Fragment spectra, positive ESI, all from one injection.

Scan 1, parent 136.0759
136.076 (100, precursor), 108.081 (7, C7H10N+ loss of CO), 107.086 (1), 100.006 (3), 95.086 (22), 95.050 (11, C6H7O+ loss of C2H3N), 94.066 (14, C6H8N+ loss of C2H2O), 94.046 (2), 93.070 (2, C7H9+ loss of HNCO), 93.058 (6, C6H7N+•), 91.055 (4, C7H7+ loss of CH3NO), 91.001 (3), 83.039 (3), 81.070 (31, C6H9+ loss of C2HNO), 81.034 (2, C5H5O+ loss of C3H5N), 80.035 (14), 79.055 (2, C6H7+ loss of C2H3NO), 72.029 (3), 71.030 (18), 69.070 (1, C5H9+ loss of C3HNO), 67.055 (2, C5H7+ loss of C3H3NO), 57.071 (2)
Call: The ion is C8H10NO+. Observed at 13.7 min.

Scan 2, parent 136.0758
136.076 (100, precursor), 109.101 (2), 108.081 (7, C7H10N+ loss of CO), 107.086 (2), 106.065 (2, C7H8N+ loss of CH2O), 100.006 (3), 95.086 (22), 95.050 (12, C6H7O+ loss of C2H3N), 94.066 (12, C6H8N+ loss of C2H2O), 93.058 (7, C6H7N+•), 91.055 (4, C7H7+ loss of CH3NO), 91.001 (2), 83.038 (2), 82.074 (2), 81.070 (32, C6H9+ loss of C2HNO), 80.035 (9), 79.055 (2, C6H7+ loss of C2H3NO), 72.028 (2), 71.030 (15), 69.071 (2, C5H9+ loss of C3HNO), 67.055 (2, C5H7+ loss of C3H3NO), 57.071 (2)
Call: The ion is C8H10NO+. Observed at 12.9 min.

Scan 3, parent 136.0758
136.076 (100, precursor), 109.102 (2), 108.081 (8, C7H10N+ loss of CO), 100.006 (3), 95.086 (22), 95.050 (12, C6H7O+ loss of C2H3N), 94.066 (15, C6H8N+ loss of C2H2O), 94.045 (2), 93.058 (7, C6H7N+•), 92.000 (1), 91.055 (4, C7H7+ loss of CH3NO), 91.001 (3), 83.038 (3), 82.074 (2), 81.070 (31, C6H9+ loss of C2HNO), 80.035 (10), 79.055 (2, C6H7+ loss of C2H3NO), 72.029 (2), 71.030 (17), 69.071 (2, C5H9+ loss of C3HNO), 67.055 (2, C5H7+ loss of C3H3NO), 57.071 (2)
Call: The ion is C8H10NO+. Observed at 13.9 min.

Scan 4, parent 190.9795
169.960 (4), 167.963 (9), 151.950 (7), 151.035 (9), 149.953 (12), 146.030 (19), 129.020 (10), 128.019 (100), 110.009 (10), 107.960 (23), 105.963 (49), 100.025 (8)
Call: Not annotated. Observed at 14.2 min.

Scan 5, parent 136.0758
136.076 (100, precursor), 109.101 (2), 109.065 (2, C7H9O+ loss of HCN), 108.081 (8, C7H10N+ loss of CO), 106.065 (2, C7H8N+ loss of CH2O), 100.006 (4), 95.086 (24), 95.050 (11, C6H7O+ loss of C2H3N), 94.066 (15, C6H8N+ loss of C2H2O), 94.046 (2), 93.058 (6, C6H7N+•), 91.055 (4, C7H7+ loss of CH3NO), 91.001 (4), 83.038 (3), 81.071 (33, C6H9+ loss of C2HNO), 80.035 (9), 79.055 (2, C6H7+ loss of C2H3NO), 72.029 (3), 71.030 (19), 69.071 (2, C5H9+ loss of C3HNO), 67.055 (2, C5H7+ loss of C3H3NO), 57.071 (2)
Call: The ion is C8H10NO+. Observed at 14.2 min.

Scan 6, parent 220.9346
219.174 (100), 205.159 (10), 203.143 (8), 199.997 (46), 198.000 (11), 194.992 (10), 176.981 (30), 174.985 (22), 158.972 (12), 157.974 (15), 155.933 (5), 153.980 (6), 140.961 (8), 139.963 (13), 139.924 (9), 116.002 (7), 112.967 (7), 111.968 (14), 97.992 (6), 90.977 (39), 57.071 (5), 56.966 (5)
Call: No annotation. Observed at 13.8 min.

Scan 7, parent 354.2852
119.071 (5, C5H11O3+), 104.079 (7), 103.076 (100, C5H11O2+), 101.097 (5, C6H13O+), 87.045 (12, C4H7O2+), 59.050 (20, C3H7O+)
Call: Ion C17H40NO6+, likely [M+NH4]+ of C17H36O6; structure open. Observed at 12.8 min.
Structure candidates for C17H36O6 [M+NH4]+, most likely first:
CCCCOCCOCCOCOCCOCCOCCCC 0.42
none of these 0.58

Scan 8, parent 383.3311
383.331 (100, precursor), 365.319 (2), 247.241 (2), 175.112 (2, C12H15O+), 163.148 (2, C12H19+), 157.101 (4, C12H13+), 149.132 (2, C11H17+), 145.101 (2, C11H13+), 135.117 (2, C10H15+), 123.117 (2, C9H15+), 109.102 (3, C8H13+), 107.086 (2, C8H11+), 107.050 (2, C7H7O+), 103.076 (6), 97.101 (2, C7H13+), 95.086 (4, C7H11+), 93.070 (1, C7H9+), 90.977 (2), 83.086 (2, C6H11+), 81.070 (18, C6H9+), 69.070 (2, C5H9+), 57.071 (2, C4H9+)
Call: The ion is C27H43O+. Observed at 12.8 min.
Structure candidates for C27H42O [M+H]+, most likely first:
3,5-cholestadien-7-one, CC(C)CCCC(C)C1CCC2C3C(=O)C=C4C=CCCC4(C)C3CCC12C 0.38
CC(C)CCCC(C)C1CCC2C3=CC=C4CC(=O)CCC4(C)C3CCC21C 0.13
CC(C)CCCC(C)C1CCC2C3C(C=O)=C4C=CCCC4(C)C3CCC12C 0.06
CC(C)CCCC(C)C1CCC2C3CC(=O)C4=CC=CCC4(C)C3CCC12C 0.03
none of these 0.40

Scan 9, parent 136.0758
136.076 (100, precursor), 109.101 (2), 108.081 (7, C7H10N+ loss of CO), 107.086 (2), 100.006 (3), 95.086 (24), 95.050 (12, C6H7O+ loss of C2H3N), 94.066 (13, C6H8N+ loss of C2H2O), 93.070 (2, C7H9+ loss of HNCO), 93.058 (7, C6H7N+•), 91.055 (4, C7H7+ loss of CH3NO), 91.001 (3), 83.038 (2), 81.070 (32, C6H9+ loss of C2HNO), 81.034 (2, C5H5O+ loss of C3H5N), 80.035 (9), 79.055 (2, C6H7+ loss of C2H3NO), 72.029 (2), 71.030 (15), 69.070 (2, C5H9+ loss of C3HNO), 67.055 (2, C5H7+ loss of C3H3NO), 57.071 (2)
Call: The ion is C8H10NO+. Observed at 12.4 min.

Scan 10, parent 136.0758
136.076 (100, precursor), 109.101 (2), 108.081 (8, C7H10N+ loss of CO), 100.006 (3), 95.086 (22), 95.050 (14, C6H7O+ loss of C2H3N), 94.066 (13, C6H8N+ loss of C2H2O), 94.046 (2), 93.070 (2, C7H9+ loss of HNCO), 93.058 (7, C6H7N+•), 92.044 (2), 91.055 (4, C7H7+ loss of CH3NO), 91.001 (3), 83.038 (3), 81.071 (30, C6H9+ loss of C2HNO), 81.034 (2, C5H5O+ loss of C3H5N), 80.035 (12), 79.055 (2, C6H7+ loss of C2H3NO), 72.029 (2), 71.030 (20), 67.055 (2, C5H7+ loss of C3H3NO), 57.071 (3)
Call: The ion is C8H10NO+. Observed at 13.3 min.

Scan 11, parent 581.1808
503.151 (14, C32H23O6+ loss of C2H6O3), 482.131 (11), 481.126 (15), 480.155 (17), 480.121 (19, C29H20O7+•), 479.149 (100, C30H23O6+), 478.142 (41, C30H22O6+•), 463.121 (10), 461.137 (5), 336.156 (7), 281.081 (6, C17H13O4+), 241.082 (6), 240.079 (32, C15H12O3+•), 239.072 (10, C15H11O3+), 165.900 (5), 87.862 (4)
Call: Ion C34H29O9+, likely [M+H]+ of C34H28O9; structure open. Observed at 14.2 min.
Structure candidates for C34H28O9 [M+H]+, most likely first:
CC(=O)c1c(C)cc(O)c2c(O)c3c(O)cccc3c(-c3c4c(c(O)c5c(O)cccc35)C(=O)CC(C)(O)C4C(C)=O)c12 0.15
none of these 0.85

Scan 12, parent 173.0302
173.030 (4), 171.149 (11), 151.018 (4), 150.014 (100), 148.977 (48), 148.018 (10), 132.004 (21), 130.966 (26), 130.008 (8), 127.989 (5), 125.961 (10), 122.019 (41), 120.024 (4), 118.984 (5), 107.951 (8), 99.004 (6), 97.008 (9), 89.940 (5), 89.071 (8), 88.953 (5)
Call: Not annotated. Observed at 12.8 min.

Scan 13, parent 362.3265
362.326 (100, precursor), 360.244 (1), 318.300 (2, C18H40NO3+ loss of C2H4O), 158.964 (1), 132.102 (1, C6H14NO2+), 120.102 (17, C5H14NO2+), 102.092 (4, C5H12NO+), 90.977 (3), 88.076 (1, C4H10NO+), 85.102 (1, C6H13+), 75.045 (2, C3H7O2+), 71.086 (1, C5H11+), 58.066 (1, C3H8N+), 57.071 (2, C4H9+)
Call: Ion C20H44NO4+, likely [M]+ of C20H44NO4; structure open. Likely class: Organonitrogen compounds. Observed at 12.5 min.
Structure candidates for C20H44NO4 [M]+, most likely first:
CCCCCCCCCCCCOCC(O)C[N+](C)(CCO)CCO 0.38
none of these 0.62

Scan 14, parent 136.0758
136.076 (100, precursor), 108.081 (7, C7H10N+ loss of CO), 107.086 (2), 100.006 (3), 96.089 (2), 95.086 (21), 95.050 (11, C6H7O+ loss of C2H3N), 94.066 (13, C6H8N+ loss of C2H2O), 94.046 (2), 93.058 (6, C6H7N+•), 91.055 (4, C7H7+ loss of CH3NO), 91.001 (3), 83.038 (2), 81.070 (29, C6H9+ loss of C2HNO), 81.034 (2, C5H5O+ loss of C3H5N), 80.035 (12), 79.055 (2, C6H7+ loss of C2H3NO), 72.029 (2), 71.030 (18), 69.071 (2, C5H9+ loss of C3HNO), 67.055 (2, C5H7+ loss of C3H3NO), 57.071 (2)
Call: The ion is C8H10NO+. Observed at 12.7 min.

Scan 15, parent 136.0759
136.076 (100, precursor), 108.081 (7, C7H10N+ loss of CO), 107.086 (2), 106.066 (2, C7H8N+ loss of CH2O), 100.006 (3), 95.086 (21), 95.050 (12, C6H7O+ loss of C2H3N), 94.066 (14, C6H8N+ loss of C2H2O), 93.058 (7, C6H7N+•), 91.055 (5, C7H7+ loss of CH3NO), 91.001 (2), 83.038 (2), 82.074 (2), 81.070 (32, C6H9+ loss of C2HNO), 81.034 (2, C5H5O+ loss of C3H5N), 80.035 (10), 79.055 (2, C6H7+ loss of C2H3NO), 72.029 (2), 71.030 (15), 69.071 (3, C5H9+ loss of C3HNO), 67.055 (3, C5H7+ loss of C3H3NO), 57.071 (3)
Call: The ion is C8H10NO+. Observed at 13.1 min.

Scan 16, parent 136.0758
136.076 (100, precursor), 109.101 (2), 108.081 (7, C7H10N+ loss of CO), 107.086 (2), 106.066 (2, C7H8N+ loss of CH2O), 100.006 (4), 95.086 (21), 95.050 (13, C6H7O+ loss of C2H3N), 94.066 (14, C6H8N+ loss of C2H2O), 93.058 (7, C6H7N+•), 91.055 (4, C7H7+ loss of CH3NO), 91.001 (3), 83.039 (3), 81.070 (30, C6H9+ loss of C2HNO), 81.034 (2, C5H5O+ loss of C3H5N), 80.035 (11), 79.055 (2, C6H7+ loss of C2H3NO), 72.028 (3), 71.030 (17), 69.071 (2, C5H9+ loss of C3HNO), 67.055 (2, C5H7+ loss of C3H3NO), 57.071 (2)
Call: The ion is C8H10NO+. Observed at 13.5 min.

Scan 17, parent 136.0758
136.076 (100, precursor), 109.101 (2), 108.081 (8, C7H10N+ loss of CO), 100.006 (4), 95.086 (22), 95.050 (14, C6H7O+ loss of C2H3N), 94.066 (15, C6H8N+ loss of C2H2O), 94.046 (2), 93.070 (2, C7H9+ loss of HNCO), 93.058 (7, C6H7N+•), 91.055 (5, C7H7+ loss of CH3NO), 91.001 (2), 83.038 (3), 82.074 (2), 81.070 (32, C6H9+ loss of C2HNO), 81.034 (2, C5H5O+ loss of C3H5N), 80.035 (10), 79.055 (2, C6H7+ loss of C2H3NO), 72.028 (3), 71.030 (15), 69.071 (2, C5H9+ loss of C3HNO), 57.071 (2)
Call: The ion is C8H10NO+. Observed at 12.5 min.

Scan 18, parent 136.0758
136.076 (100, precursor), 108.081 (9, C7H10N+ loss of CO), 107.086 (2), 100.006 (4), 95.086 (26), 95.050 (14, C6H7O+ loss of C2H3N), 94.066 (15, C6H8N+ loss of C2H2O), 94.046 (2), 93.058 (6, C6H7N+•), 91.055 (4, C7H7+ loss of CH3NO), 91.001 (3), 83.038 (2), 82.074 (2), 81.070 (37, C6H9+ loss of C2HNO), 81.034 (2, C5H5O+ loss of C3H5N), 80.035 (11), 79.055 (2, C6H7+ loss of C2H3NO), 72.029 (3), 71.030 (19), 69.070 (2, C5H9+ loss of C3HNO), 67.055 (2, C5H7+ loss of C3H3NO), 57.071 (2)
Call: The ion is C8H10NO+. Observed at 14.4 min.

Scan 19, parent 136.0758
136.076 (100, precursor), 108.081 (8, C7H10N+ loss of CO), 107.086 (2), 100.006 (3), 96.089 (1), 95.086 (20), 95.050 (12, C6H7O+ loss of C2H3N), 94.066 (12, C6H8N+ loss of C2H2O), 93.058 (7, C6H7N+•), 91.055 (5, C7H7+ loss of CH3NO), 91.002 (2), 83.038 (2), 82.074 (2), 81.070 (29, C6H9+ loss of C2HNO), 81.034 (2, C5H5O+ loss of C3H5N), 80.035 (6), 79.055 (2, C6H7+ loss of C2H3NO), 72.029 (3), 71.030 (15), 69.071 (2, C5H9+ loss of C3HNO), 67.055 (2, C5H7+ loss of C3H3NO), 57.071 (2)
Call: The ion is C8H10NO+. Observed at 11.8 min.

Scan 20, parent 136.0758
136.076 (100, precursor), 109.065 (2, C7H9O+ loss of HCN), 108.081 (8, C7H10N+ loss of CO), 100.006 (3), 95.086 (24), 95.050 (12, C6H7O+ loss of C2H3N), 94.066 (15, C6H8N+ loss of C2H2O), 94.046 (3), 93.058 (7, C6H7N+•), 91.055 (4, C7H7+ loss of CH3NO), 91.001 (4), 83.039 (4), 82.074 (2), 81.070 (32, C6H9+ loss of C2HNO), 81.034 (2, C5H5O+ loss of C3H5N), 80.035 (10), 79.055 (2, C6H7+ loss of C2H3NO), 72.029 (3), 71.030 (20), 69.071 (2, C5H9+ loss of C3HNO), 67.055 (2, C5H7+ loss of C3H3NO), 57.071 (2)
Call: The ion is C8H10NO+. Observed at 14.1 min.

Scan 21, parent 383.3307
383.330 (100, precursor), 365.321 (3, C27H41+ loss of H2O), 247.242 (4, C18H31+), 175.112 (1, C12H15O+), 163.148 (2, C12H19+), 159.117 (2, C12H15+), 157.101 (4, C12H13+), 149.133 (1, C11H17+), 135.117 (2, C10H15+), 133.102 (1, C10H13+), 133.086 (2), 123.117 (2, C9H15+), 111.117 (3, C8H15+), 109.101 (2, C8H13+), 107.050 (4, C7H7O+), 97.101 (2, C7H13+), 95.086 (5, C7H11+), 90.977 (3), 89.060 (2), 83.086 (2, C6H11+), 81.071 (17, C6H9+), 71.086 (2, C5H11+)
Call: The ion is C27H43O+. Observed at 13.4 min.
Structure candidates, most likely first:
3,5-cholestadien-7-one, CC(C)CCCC(C)C1CCC2C3C(=O)C=C4C=CCCC4(C)C3CCC12C as [M+H]+ 0.41
CC(C)CCCC(C)C1CCC2C3=CC=C4CC(=O)CCC4(C)C3CCC21C as [M+H]+ 0.13
CC(C)CCCC(C)C1CCC2C3C(C=O)=C4C=CCCC4(C)C3CCC12C as [M+H]+ 0.09
7-Oxocholesterol, CC(C)CCCC(C)C1CCC2C3C(=O)C=C4CC(O)CCC4(C)C3CCC12C as [M+H-H2O]+ 0.05
CC(C)CCCC(C)C1CCC2C3CC(=O)C4=CC=CCC4(C)C3CCC12C as [M+H]+ 0.04
none of these 0.28

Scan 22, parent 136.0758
136.076 (100, precursor), 109.101 (2), 108.081 (7, C7H10N+ loss of CO), 107.086 (5), 106.065 (2, C7H8N+ loss of CH2O), 100.006 (3), 95.086 (19), 95.050 (12, C6H7O+ loss of C2H3N), 94.066 (13, C6H8N+ loss of C2H2O), 93.058 (7, C6H7N+•), 91.055 (4, C7H7+ loss of CH3NO), 91.001 (2), 83.039 (2), 81.071 (31, C6H9+ loss of C2HNO), 81.034 (2, C5H5O+ loss of C3H5N), 80.035 (9), 79.055 (2, C6H7+ loss of C2H3NO), 72.029 (3), 71.030 (16), 69.071 (2, C5H9+ loss of C3HNO), 67.055 (2, C5H7+ loss of C3H3NO), 57.071 (2)
Call: The ion is C8H10NO+. Observed at 12.2 min.

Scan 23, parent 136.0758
136.076 (100, precursor), 109.102 (2), 108.081 (7, C7H10N+ loss of CO), 107.086 (2), 106.065 (2, C7H8N+ loss of CH2O), 100.006 (2), 95.086 (21), 95.050 (12, C6H7O+ loss of C2H3N), 94.066 (14, C6H8N+ loss of C2H2O), 94.046 (2), 93.058 (6, C6H7N+•), 91.055 (6, C7H7+ loss of CH3NO), 91.001 (3), 83.038 (2), 82.074 (2), 81.070 (32, C6H9+ loss of C2HNO), 80.035 (10), 72.028 (2), 71.030 (15), 69.071 (2, C5H9+ loss of C3HNO), 67.055 (2, C5H7+ loss of C3H3NO), 57.071 (2)
Call: The ion is C8H10NO+. Observed at 11.6 min.

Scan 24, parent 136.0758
136.076 (100, precursor), 109.101 (2), 108.081 (7, C7H10N+ loss of CO), 107.086 (3), 100.006 (4), 95.086 (22), 95.050 (11, C6H7O+ loss of C2H3N), 94.066 (14, C6H8N+ loss of C2H2O), 94.045 (2), 93.058 (7, C6H7N+•), 91.055 (5, C7H7+ loss of CH3NO), 91.001 (2), 83.038 (2), 82.074 (2), 81.070 (33, C6H9+ loss of C2HNO), 80.035 (10), 79.055 (2, C6H7+ loss of C2H3NO), 72.028 (2), 71.030 (14), 69.071 (2, C5H9+ loss of C3HNO), 67.055 (2, C5H7+ loss of C3H3NO), 57.071 (2)
Call: The ion is C8H10NO+. Observed at 12.0 min.

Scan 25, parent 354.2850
119.070 (5, C5H11O3+), 104.079 (6), 103.076 (100, C5H11O2+), 101.096 (4, C6H13O+), 87.045 (12, C4H7O2+), 59.050 (19, C3H7O+)
Call: Ion C17H40NO6+, likely [M+NH4]+ of C17H36O6; structure open. Observed at 12.7 min.
Structure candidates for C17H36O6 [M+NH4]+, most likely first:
CCCCOCCOCCOCOCCOCCOCCCC 0.42
none of these 0.58

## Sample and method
Source: Streptomyces nojiriensis
Acquired on: Q Exactive HF
Study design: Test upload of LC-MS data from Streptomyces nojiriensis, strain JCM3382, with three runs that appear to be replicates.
Strain: JCM3382
Title: Test upload 20210730 test Data set
Keywords: none
